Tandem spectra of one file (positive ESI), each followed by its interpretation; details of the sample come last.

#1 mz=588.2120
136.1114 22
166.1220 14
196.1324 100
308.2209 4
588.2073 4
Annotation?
Fragment formulas: 196.1324 C11H18NO2+, 166.1220 C10H16NO+, 136.1114 C9H14N+. Level 4: C22H38NO17+. RT = 6.8 min

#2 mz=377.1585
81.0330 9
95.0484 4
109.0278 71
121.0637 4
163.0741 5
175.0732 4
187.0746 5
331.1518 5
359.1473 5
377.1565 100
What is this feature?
Peaks explained: 359.1473 C20H23O6+, 109.0278 C6H5O2+, 81.0330 C5H5O+. Ion formula C20H25O7+; adduct and structure open. RT = 6.9 min

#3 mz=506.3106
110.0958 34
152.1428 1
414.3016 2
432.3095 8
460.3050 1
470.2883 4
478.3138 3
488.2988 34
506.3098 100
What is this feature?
Fragment formulas: 488.2988 C28H42NO6+, 110.0958 C7H12N+. Tentative composition C28H44NO7+. RT = 5.5 min

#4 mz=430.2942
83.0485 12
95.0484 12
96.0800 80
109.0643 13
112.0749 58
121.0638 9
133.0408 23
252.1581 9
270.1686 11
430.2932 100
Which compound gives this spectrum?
Peaks explained: 112.0749 C6H10NO+, 109.0643 C7H9O+, 96.0800 C6H10N+. Ion formula C26H40NO4+; adduct and structure open. RT = 7.2 min

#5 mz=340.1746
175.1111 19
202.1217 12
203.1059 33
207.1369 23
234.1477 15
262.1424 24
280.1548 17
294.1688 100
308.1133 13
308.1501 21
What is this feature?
Main product ions: 294.1688 C16H24NO4+, 262.1424 C15H20NO3+, 234.1477 C14H20NO2+, 207.1369 C13H19O2+, 203.1059 C13H15O2+, 175.1111 C12H15O+. Likely formula C17H25NO6 ([M+H]+, ion C17H26NO6+). Class: Carboxylic acids and derivatives. RT = 4.7 min

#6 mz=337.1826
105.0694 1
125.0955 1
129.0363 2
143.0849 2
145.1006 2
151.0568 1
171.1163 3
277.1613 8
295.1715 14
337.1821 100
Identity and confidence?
Fragment formulas: 295.1715 C17H27O2S+, 277.1613 C17H25OS+, 171.1163 C13H15+, 145.1006 C11H13+, 143.0849 C11H11+, 129.0363 C6H9OS+. Tentative composition C19H29O3S+. RT = 5.2 min

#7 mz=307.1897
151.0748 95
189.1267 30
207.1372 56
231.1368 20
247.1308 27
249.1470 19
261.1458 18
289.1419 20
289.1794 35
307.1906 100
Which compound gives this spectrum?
Main product ions: 289.1794 C18H25O3+, 247.1308 C15H19O3+, 231.1368 C15H19O2+, 207.1372 C13H19O2+, 189.1267 C13H17O+, 151.0748 C9H11O2+. Ion formula C18H27O4+; adduct and structure open. RT = 6.6 min

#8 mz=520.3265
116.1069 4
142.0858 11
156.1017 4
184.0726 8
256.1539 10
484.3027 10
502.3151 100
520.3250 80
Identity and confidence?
Fragments: 502.3151 C29H44NO6+, 142.0858 C7H12NO2+. Tentative composition C29H46NO7+. RT = 8.3 min

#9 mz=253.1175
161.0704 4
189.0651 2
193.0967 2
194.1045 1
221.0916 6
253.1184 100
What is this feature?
Peaks explained: 221.0916 C11H13N2O3+, 161.0704 C9H9N2O+. Likely formula C12H16N2O4 ([M+H]+, ion C12H17N2O4+). Class: Benzene and substituted derivatives. RT = 5.2 min.
Candidates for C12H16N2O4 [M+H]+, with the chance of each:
  COC(=O)Nc1cc(C)c(NC(=O)OC)cc1C (in silico) (11%)
  methyl 3-[5-(3-methoxy-3-oxopropyl)pyrazin-2-yl]propanoate, COC(=O)CCc1cnc(CCC(=O)OC)cn1 (7%)
  COC(=O)CCc1cnc(CCC(=O)OC)nc1 (3%)
  other (79%)

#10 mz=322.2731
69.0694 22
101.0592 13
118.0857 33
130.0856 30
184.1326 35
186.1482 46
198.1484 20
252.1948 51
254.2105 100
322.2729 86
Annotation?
Main product ions: 254.2105 C15H28NO2+, 252.1948 C15H26NO2+. Ion formula C20H36NO2+; adduct and structure open. RT = 7.0 min

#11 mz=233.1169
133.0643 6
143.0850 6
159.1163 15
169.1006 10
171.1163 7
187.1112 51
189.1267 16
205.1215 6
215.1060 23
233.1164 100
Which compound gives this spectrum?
Main product ions: 215.1060 C14H15O2+, 189.1267 C13H17O+, 187.1112 C13H15O+. Ion formula C14H17O3+; adduct and structure open. RT = 7.7 min

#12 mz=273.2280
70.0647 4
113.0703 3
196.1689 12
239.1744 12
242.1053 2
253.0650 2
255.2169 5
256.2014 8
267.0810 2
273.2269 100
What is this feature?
Ion formula C13H29N4O2+; adduct and structure open. RT = 4.5 min.
Candidates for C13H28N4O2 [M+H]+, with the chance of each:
  CCCCCCCNC(CCCNC(=N)N)C(=O)O (33%)
  CCCCCC(C)NC(CCCNC(=N)N)C(=O)O (11%)
  other (56%)

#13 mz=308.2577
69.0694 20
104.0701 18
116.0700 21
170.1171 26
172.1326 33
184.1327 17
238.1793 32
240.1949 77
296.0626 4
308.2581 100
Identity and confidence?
Peaks explained: 240.1949 C14H26NO2+, 238.1793 C14H24NO2+, 172.1326 C9H18NO2+. Ion formula C19H34NO2+; adduct and structure open. RT = 6.2 min

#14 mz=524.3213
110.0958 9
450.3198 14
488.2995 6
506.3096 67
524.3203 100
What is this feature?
Assigned ions: 506.3096 C28H44NO7+, 450.3198 C26H44NO5+. Tentative composition C28H46NO8+. Class: Steroids and steroid derivatives. RT = 5.0 min

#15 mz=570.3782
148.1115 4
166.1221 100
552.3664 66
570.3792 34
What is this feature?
Assigned ions: 552.3664 C34H50NO5+, 166.1221 C10H16NO+. Level 4: C34H52NO6+. RT = 7.3 min

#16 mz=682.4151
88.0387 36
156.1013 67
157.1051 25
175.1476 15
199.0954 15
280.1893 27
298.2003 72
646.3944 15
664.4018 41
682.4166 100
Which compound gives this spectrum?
Assigned ions: 664.4018 C36H58NO10+, 298.2003 C16H28NO4+, 156.1013 C8H14NO2+. Tentative composition C36H60NO11+. RT = 6.8 min

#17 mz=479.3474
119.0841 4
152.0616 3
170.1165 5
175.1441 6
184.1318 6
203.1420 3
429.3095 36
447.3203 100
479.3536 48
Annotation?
Assigned ions: 447.3203 C26H43N2O4+, 429.3095 C26H41N2O3+, 184.1318 C10H18NO2+, 175.1441 C8H19N2O2+. Likely formula C27H46N2O5 ([M+H]+, ion C27H47N2O5+). RT = 5.8 min

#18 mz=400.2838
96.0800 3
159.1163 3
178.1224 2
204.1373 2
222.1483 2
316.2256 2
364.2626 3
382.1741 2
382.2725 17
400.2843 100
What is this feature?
Assigned ions: 382.2725 C25H36NO2+, 364.2626 C25H34NO+, 159.1163 C12H15+, 96.0800 C6H10N+. Ion formula C25H38NO3+; adduct and structure open. RT = 3.8 min

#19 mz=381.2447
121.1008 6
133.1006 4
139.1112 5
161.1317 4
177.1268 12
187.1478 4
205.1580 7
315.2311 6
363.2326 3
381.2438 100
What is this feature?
Fragments: 315.2311 C21H31O2+, 205.1580 C14H21O+, 177.1268 C12H17O+. The ion is best explained as C22H37O3S+. RT = 7.2 min

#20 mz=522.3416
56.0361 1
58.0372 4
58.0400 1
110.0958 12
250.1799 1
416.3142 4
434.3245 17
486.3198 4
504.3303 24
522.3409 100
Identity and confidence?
Main product ions: 504.3303 C29H46NO6+, 486.3198 C29H44NO5+, 434.3245 C26H44NO4+, 416.3142 C26H42NO3+, 110.0958 C7H12N+. Tentative composition C29H48NO7+. RT = 6.2 min

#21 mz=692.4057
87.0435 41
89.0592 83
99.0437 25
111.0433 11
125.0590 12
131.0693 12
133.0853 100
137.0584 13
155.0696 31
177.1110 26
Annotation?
Likely formula C30H58O16 ([M+NH4]+, ion C30H62NO16+). RT = 4.4 min

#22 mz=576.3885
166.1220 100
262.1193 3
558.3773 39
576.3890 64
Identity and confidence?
Fragments: 558.3773 C33H52NO6+, 166.1220 C10H16NO+. Tentative composition C33H54NO7+. RT = 6.2 min

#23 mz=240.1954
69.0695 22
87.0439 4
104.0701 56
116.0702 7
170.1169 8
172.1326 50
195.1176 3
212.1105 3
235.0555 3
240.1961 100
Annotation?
Main product ions: 172.1326 C9H18NO2+, 104.0701 C4H10NO2+. Likely formula C14H25NO2 ([M+H]+, ion C14H26NO2+). RT = 4.5 min.
Candidates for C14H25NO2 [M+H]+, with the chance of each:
  CC(C)=CCN(CC=C(C)C)CCCC(=O)O (in silico) (11%)
  other (89%)

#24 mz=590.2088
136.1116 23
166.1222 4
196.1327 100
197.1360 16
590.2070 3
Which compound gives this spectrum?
Not annotated. RT = 6.8 min

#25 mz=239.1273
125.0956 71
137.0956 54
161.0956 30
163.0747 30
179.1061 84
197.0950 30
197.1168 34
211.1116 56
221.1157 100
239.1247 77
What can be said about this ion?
Main product ions: 221.1157 C13H17O3+, 179.1061 C11H15O2+. Likely formula C13H18O4 ([M+H]+, ion C13H19O4+). RT = 5.7 min

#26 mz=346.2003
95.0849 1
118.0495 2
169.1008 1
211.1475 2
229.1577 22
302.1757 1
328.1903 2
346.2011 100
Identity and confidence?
Fragments: 229.1577 C16H21O+, 211.1475 C16H19+, 118.0495 C4H8NO3+. Ion formula C20H28NO4+; adduct and structure open. RT = 5.9 min

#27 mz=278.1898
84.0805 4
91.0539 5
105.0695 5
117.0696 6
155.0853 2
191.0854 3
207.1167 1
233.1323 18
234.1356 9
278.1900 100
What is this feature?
Assigned ions: 233.1323 C18H17+, 117.0696 C9H9+, 105.0695 C8H9+, 91.0539 C7H7+. Ion formula C20H24N+; adduct and structure open. Class: Dibenzocycloheptenes. RT = 6.5 min

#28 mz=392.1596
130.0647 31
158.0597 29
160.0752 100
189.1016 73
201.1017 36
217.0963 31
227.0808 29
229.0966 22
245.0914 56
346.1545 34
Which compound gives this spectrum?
Peaks explained: 245.0914 C13H13N2O3+, 189.1016 C11H13N2O+, 160.0752 C10H10NO+. Likely formula C22H21N3O4 ([M+H]+, ion C22H22N3O4+). RT = 6.1 min.
Candidates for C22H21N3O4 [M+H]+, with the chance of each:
  N#CCCOc1ccc(C2OC(c3c[nH]c4ccccc34)C(=O)NC2CO)cc1 (23%)
  N#CCCOc1ccc(C(O)C2COC(c3c[nH]c4ccccc34)C(=O)N2)cc1 (13%)
  other (64%)

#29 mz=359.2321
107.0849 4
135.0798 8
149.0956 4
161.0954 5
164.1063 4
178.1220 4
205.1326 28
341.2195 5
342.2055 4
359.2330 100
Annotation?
Peaks explained: 342.2055 C21H28NO3+, 205.1326 C12H17N2O+, 164.1063 C10H14NO+, 161.0954 C11H13O+, 149.0956 C10H13O+, 135.0798 C9H11O+. Ion formula C21H31N2O3+; adduct and structure open. RT = 4.9 min

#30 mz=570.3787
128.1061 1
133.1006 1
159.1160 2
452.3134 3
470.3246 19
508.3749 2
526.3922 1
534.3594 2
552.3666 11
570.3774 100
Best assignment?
Fragment formulas: 552.3666 C34H50NO5+, 508.3749 C33H50NO3+, 470.3246 C29H44NO4+, 452.3134 C29H42NO3+, 159.1160 C12H15+, 133.1006 C10H13+. Ion formula C34H52NO6+; adduct and structure open. RT = 6.6 min

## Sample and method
Source given for the study: environmental samples
Mass spectrometer: LTQ Orbitrap Elite
Material: seawater dissolved organic matter
Method: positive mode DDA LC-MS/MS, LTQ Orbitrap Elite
Setting: coastal pier, diel sampling
Extract: PPL solid-phase extraction
Data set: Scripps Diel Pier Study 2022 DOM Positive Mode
